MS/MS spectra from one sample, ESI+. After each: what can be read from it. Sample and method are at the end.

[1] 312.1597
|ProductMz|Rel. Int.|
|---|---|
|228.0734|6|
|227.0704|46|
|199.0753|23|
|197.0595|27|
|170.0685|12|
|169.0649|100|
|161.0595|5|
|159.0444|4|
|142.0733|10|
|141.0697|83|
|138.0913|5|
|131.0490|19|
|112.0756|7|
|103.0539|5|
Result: Composition C19H22NO3+; not identified further. Class: Benzodioxoles. Eluted at 6.6 min.
Assigned peaks: m/z 227.0704 C14H11O3+ (loss of C5H11N); m/z 199.0753 C13H11O2+; m/z 197.0595 C13H9O2+; m/z 169.0649 C12H9O+; m/z 161.0595 C10H9O2+; m/z 141.0697 C11H9+; m/z 138.0913 C8H12NO+; m/z 131.0490 C9H7O+; m/z 112.0756 C6H10NO+; m/z 103.0539 C8H7+

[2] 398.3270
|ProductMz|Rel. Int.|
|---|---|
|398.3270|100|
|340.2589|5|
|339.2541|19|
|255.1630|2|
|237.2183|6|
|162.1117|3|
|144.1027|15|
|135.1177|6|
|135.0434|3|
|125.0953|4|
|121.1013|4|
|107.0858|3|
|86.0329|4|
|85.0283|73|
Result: Level 3: CAR 16:1 | C23H43NO4 | [M+H]+. The chain is known only by its carbons and double bonds. Eluted at 7.0 min.
Assigned peaks: m/z 398.3270 precursor; m/z 144.1027 C7H14NO2+; m/z 135.1177 C10H15+; m/z 135.0434 C8H7O2+; m/z 125.0953 C8H13O+; m/z 121.1013 C9H13+; m/z 85.0283 C4H5O2+

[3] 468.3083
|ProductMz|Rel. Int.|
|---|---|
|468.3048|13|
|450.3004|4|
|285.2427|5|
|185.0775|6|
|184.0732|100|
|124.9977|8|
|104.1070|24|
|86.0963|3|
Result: lysophosphatidylcholine; LPC 14:0; C22H46NO7P; [M+H]+. Branching and the place of the chain on the backbone are not determined. Eluted at 6.4 min.
Assigned peaks: m/z 468.3048 precursor; m/z 285.2427 C17H33O3+; m/z 184.0732 C5H15NO4P+; m/z 104.1070 C5H14NO+

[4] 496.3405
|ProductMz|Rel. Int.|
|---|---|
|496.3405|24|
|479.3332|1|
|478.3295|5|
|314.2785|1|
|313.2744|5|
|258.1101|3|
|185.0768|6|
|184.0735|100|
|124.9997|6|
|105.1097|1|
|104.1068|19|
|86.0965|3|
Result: Lipid: LPC 16:0 (C24H50NO7P, [M+H]+). Eluted at 7.0 min.
Assigned peaks: m/z 496.3405 precursor; m/z 478.3295 C24H49NO6P+ (loss of H2O); m/z 313.2744 C19H37O3+; m/z 184.0735 C5H15NO4P+; m/z 124.9997 C2H6O4P+; m/z 104.1068 C5H14NO+

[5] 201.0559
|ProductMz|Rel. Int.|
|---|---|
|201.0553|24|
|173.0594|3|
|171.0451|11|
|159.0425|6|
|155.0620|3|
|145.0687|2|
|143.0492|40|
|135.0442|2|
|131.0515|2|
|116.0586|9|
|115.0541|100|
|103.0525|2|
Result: Composition C12H9O3+; not identified further. Class: Benzodioxoles. Eluted at 6.1 min.
Ranked candidates: Piperic Acid, O=C(O)C=CC=Cc1ccc2c(c1)OCO2 as [M+H-H2O]+ 30%; 4-(1,3-benzodioxol-5-ylmethylidene)cyclobut-2-en-1-one, O=C1C=CC1=Cc1ccc2c(c1)OCO2 as [M+H]+ 3%; none of these 67%
Assigned peaks: m/z 201.0553 precursor; m/z 143.0492 C10H7O+ (loss of C2H2O2); m/z 115.0541 C9H7+ (loss of C3H2O3)

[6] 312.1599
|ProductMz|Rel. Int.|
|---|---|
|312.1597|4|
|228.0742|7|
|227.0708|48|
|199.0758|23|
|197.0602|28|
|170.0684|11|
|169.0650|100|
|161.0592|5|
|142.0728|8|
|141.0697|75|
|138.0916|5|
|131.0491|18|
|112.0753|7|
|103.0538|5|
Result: Composition C19H22NO3+; not identified further. Class: Benzodioxoles. Eluted at 6.6 min.
Assigned peaks: m/z 312.1597 precursor; m/z 227.0708 C14H11O3+ (loss of C5H11N); m/z 199.0758 C13H11O2+; m/z 197.0602 C13H9O2+; m/z 169.0650 C12H9O+; m/z 161.0592 C10H9O2+; m/z 141.0697 C11H9+; m/z 138.0916 C8H12NO+; m/z 131.0491 C9H7O+; m/z 112.0753 C6H10NO+; m/z 103.0538 C8H7+

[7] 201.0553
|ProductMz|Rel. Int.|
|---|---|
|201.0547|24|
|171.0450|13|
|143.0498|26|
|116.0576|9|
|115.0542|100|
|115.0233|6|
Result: Composition C12H9O3+; not identified further. Class: Benzodioxoles. Eluted at 6.1 min.
Ranked candidates: Piperic Acid, O=C(O)C=CC=Cc1ccc2c(c1)OCO2 as [M+H-H2O]+ 30%; 4-(1,3-benzodioxol-5-ylmethylidene)cyclobut-2-en-1-one, O=C1C=CC1=Cc1ccc2c(c1)OCO2 as [M+H]+ 3%; none of these 67%
Assigned peaks: m/z 201.0547 precursor; m/z 143.0498 C10H7O+ (loss of C2H2O2); m/z 115.0542 C9H7+ (loss of C3H2O3)

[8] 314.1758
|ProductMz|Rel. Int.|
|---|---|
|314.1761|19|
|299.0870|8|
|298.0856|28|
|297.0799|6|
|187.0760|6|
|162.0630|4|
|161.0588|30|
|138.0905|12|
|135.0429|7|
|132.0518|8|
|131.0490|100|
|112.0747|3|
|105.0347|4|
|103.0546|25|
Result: Composition C19H24NO3+; not identified further. Class: Benzodioxoles. Eluted at 6.5 min.
Assigned peaks: m/z 314.1761 precursor; m/z 187.0760 C12H11O2+; m/z 161.0588 C10H9O2+; m/z 138.0905 C8H12NO+; m/z 131.0490 C9H7O+; m/z 103.0546 C8H7+

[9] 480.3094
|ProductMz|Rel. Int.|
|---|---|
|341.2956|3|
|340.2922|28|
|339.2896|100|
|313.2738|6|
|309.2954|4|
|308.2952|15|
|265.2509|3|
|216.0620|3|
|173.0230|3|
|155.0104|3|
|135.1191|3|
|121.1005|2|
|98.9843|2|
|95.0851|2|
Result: Fragments are those of a lysophosphatidylethanolamine. Mass fits LPE 18:1, C23H46NO7P, as [M+H]+. Eluted at 7.1 min.
Assigned peaks: m/z 339.2896 C21H39O3+; m/z 313.2738 C19H37O3+; m/z 308.2952 C20H38NO+

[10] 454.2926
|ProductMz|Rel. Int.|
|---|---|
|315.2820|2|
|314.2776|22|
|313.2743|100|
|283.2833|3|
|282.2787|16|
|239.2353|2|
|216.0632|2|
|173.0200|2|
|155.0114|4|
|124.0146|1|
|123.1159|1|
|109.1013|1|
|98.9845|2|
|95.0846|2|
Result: lysophosphatidylethanolamine; LPE 16:0; C21H44NO7P; [M+H]+. Eluted at 7.0 min.
Assigned peaks: m/z 313.2743 C19H37O3+; m/z 282.2787 C18H36NO+

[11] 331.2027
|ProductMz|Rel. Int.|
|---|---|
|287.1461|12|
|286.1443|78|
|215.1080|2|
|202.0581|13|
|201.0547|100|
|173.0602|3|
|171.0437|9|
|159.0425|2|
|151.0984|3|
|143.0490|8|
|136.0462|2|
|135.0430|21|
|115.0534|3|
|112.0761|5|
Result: C19H27N2O3+; most likely C19H26N2O3 as [M+H]+. No structure assigned. Class: Benzodioxoles. Eluted at 6.1 min.
Assigned peaks: m/z 286.1443 C17H20NO3+ (loss of C2H7N); m/z 201.0547 C12H9O3+; m/z 171.0437 C11H7O2+; m/z 143.0490 C10H7O+; m/z 135.0430 C8H7O2+; m/z 112.0761 C6H10NO+

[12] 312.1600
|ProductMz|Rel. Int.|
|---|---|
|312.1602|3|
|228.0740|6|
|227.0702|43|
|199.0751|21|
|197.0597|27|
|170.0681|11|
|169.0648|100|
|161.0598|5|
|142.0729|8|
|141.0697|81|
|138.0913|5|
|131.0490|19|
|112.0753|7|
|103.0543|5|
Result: Composition C19H22NO3+; not identified further. Class: Benzodioxoles. Eluted at 6.5 min.
Assigned peaks: m/z 312.1602 precursor; m/z 227.0702 C14H11O3+ (loss of C5H11N); m/z 199.0751 C13H11O2+; m/z 197.0597 C13H9O2+; m/z 169.0648 C12H9O+; m/z 161.0598 C10H9O2+; m/z 141.0697 C11H9+; m/z 138.0913 C8H12NO+; m/z 131.0490 C9H7O+; m/z 112.0753 C6H10NO+; m/z 103.0543 C8H7+

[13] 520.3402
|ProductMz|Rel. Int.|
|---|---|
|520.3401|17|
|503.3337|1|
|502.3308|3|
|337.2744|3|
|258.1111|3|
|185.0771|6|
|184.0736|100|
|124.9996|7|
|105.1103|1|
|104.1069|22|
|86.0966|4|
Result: Lipid: LPC 18:2 (C26H50NO7P, [M+H]+). The chain is known only by its carbons and double bonds. Eluted at 6.8 min.
Assigned peaks: m/z 520.3401 precursor; m/z 184.0736 C5H15NO4P+; m/z 124.9996 C2H6O4P+; m/z 104.1069 C5H14NO+; m/z 86.0966 C5H12N+

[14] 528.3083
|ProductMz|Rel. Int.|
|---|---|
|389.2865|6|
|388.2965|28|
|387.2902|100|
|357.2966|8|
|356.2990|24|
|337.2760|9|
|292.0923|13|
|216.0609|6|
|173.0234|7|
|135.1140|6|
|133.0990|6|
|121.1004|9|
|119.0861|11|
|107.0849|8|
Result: lysophosphatidylethanolamine; LPE 22:5; C27H46NO7P; [M+H]+. Eluted at 7.0 min.
Assigned peaks: m/z 387.2902 C25H39O3+; m/z 121.1004 C9H13+; m/z 119.0861 C9H11+; m/z 107.0849 C8H11+

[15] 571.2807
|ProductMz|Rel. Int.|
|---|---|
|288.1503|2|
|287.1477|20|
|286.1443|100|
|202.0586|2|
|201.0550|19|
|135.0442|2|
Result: Composition C34H39N2O6+; not identified further. Class: Benzodioxoles. Eluted at 6.0 min.
Assigned peaks: m/z 286.1443 C17H20NO3+; m/z 201.0550 C12H9O3+

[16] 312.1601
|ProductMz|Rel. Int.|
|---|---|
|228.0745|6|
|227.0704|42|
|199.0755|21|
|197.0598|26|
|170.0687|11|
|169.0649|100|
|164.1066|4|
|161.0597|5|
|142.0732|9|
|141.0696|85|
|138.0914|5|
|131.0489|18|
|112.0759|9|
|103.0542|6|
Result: Composition C19H22NO3+; not identified further. Class: Benzodioxoles. Eluted at 6.6 min.
Assigned peaks: m/z 227.0704 C14H11O3+ (loss of C5H11N); m/z 199.0755 C13H11O2+; m/z 197.0598 C13H9O2+; m/z 169.0649 C12H9O+; m/z 161.0597 C10H9O2+; m/z 141.0696 C11H9+; m/z 138.0914 C8H12NO+; m/z 131.0489 C9H7O+; m/z 112.0759 C6H10NO+; m/z 103.0542 C8H7+

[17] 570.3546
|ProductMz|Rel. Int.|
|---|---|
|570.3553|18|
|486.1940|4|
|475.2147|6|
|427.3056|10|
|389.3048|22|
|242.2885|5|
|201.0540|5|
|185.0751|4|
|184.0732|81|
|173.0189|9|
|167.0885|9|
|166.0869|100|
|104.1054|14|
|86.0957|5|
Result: [M+H]+ of LPC 22:5, C30H52NO7P (rule-based lipid annotation). Eluted at 7.1 min.
Assigned peaks: m/z 570.3553 precursor; m/z 389.3048 C25H41O3+; m/z 201.0540 C12H9O3+; m/z 184.0732 C5H15NO4P+; m/z 166.0869 C9H12NO2+; m/z 86.0957 C5H12N+

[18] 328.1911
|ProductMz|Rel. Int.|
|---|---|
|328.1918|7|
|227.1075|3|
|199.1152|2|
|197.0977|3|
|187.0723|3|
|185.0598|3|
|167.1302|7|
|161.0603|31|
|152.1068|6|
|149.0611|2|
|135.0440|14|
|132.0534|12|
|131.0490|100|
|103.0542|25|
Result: Composition C20H26NO3+; not identified further. Class: Benzodioxoles. Eluted at 6.8 min.
Assigned peaks: m/z 328.1918 precursor; m/z 161.0603 C10H9O2+; m/z 152.1068 C9H14NO+; m/z 135.0440 C8H7O2+; m/z 131.0490 C9H7O+; m/z 103.0542 C8H7+

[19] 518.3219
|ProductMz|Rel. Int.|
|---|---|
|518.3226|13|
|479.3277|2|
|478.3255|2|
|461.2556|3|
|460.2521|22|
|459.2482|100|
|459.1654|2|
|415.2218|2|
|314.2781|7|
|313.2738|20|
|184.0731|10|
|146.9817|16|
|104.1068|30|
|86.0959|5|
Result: [M+Na]+ of C24H50NO7P. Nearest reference: LPC 16:0; the fit is partial. Belongs to lysophosphatidylcholine. Eluted at 7.0 min.
Assigned peaks: m/z 518.3226 precursor; m/z 459.2482 C21H41NaO7P+ (loss of C3H9N); m/z 415.2218 C19H37NaO6P+; m/z 313.2738 C19H37O3+; m/z 146.9817 C2H5NaO4P+; m/z 104.1068 C5H14NO+; m/z 86.0959 C5H12N+

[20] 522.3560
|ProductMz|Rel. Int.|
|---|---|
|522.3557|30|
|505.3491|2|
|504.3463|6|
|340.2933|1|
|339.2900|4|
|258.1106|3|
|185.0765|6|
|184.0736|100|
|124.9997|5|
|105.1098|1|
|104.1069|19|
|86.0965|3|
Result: [M+H]+ of LPC 18:1, C26H52NO7P (rule-based lipid annotation). Eluted at 7.2 min.
Assigned peaks: m/z 522.3557 precursor; m/z 504.3463 C26H51NO6P+ (loss of H2O); m/z 339.2900 C21H39O3+; m/z 184.0736 C5H15NO4P+; m/z 124.9997 C2H6O4P+; m/z 104.1069 C5H14NO+

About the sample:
Source given for the study: food metagenome
Mass spectrometer: maXis
Preparation in this study: Standard ethanol extraction of food; C18 reversed-phase UHPLC, Bruker maXis Impact, positive polarity LC-MS/MS.
Run details: extract: ethanol; material: Bagel; method: C18 RP-UHPLC, maXis Impact, positive LC-MS/MS
Study: GFOP - Food - Plate13 complex
Accession: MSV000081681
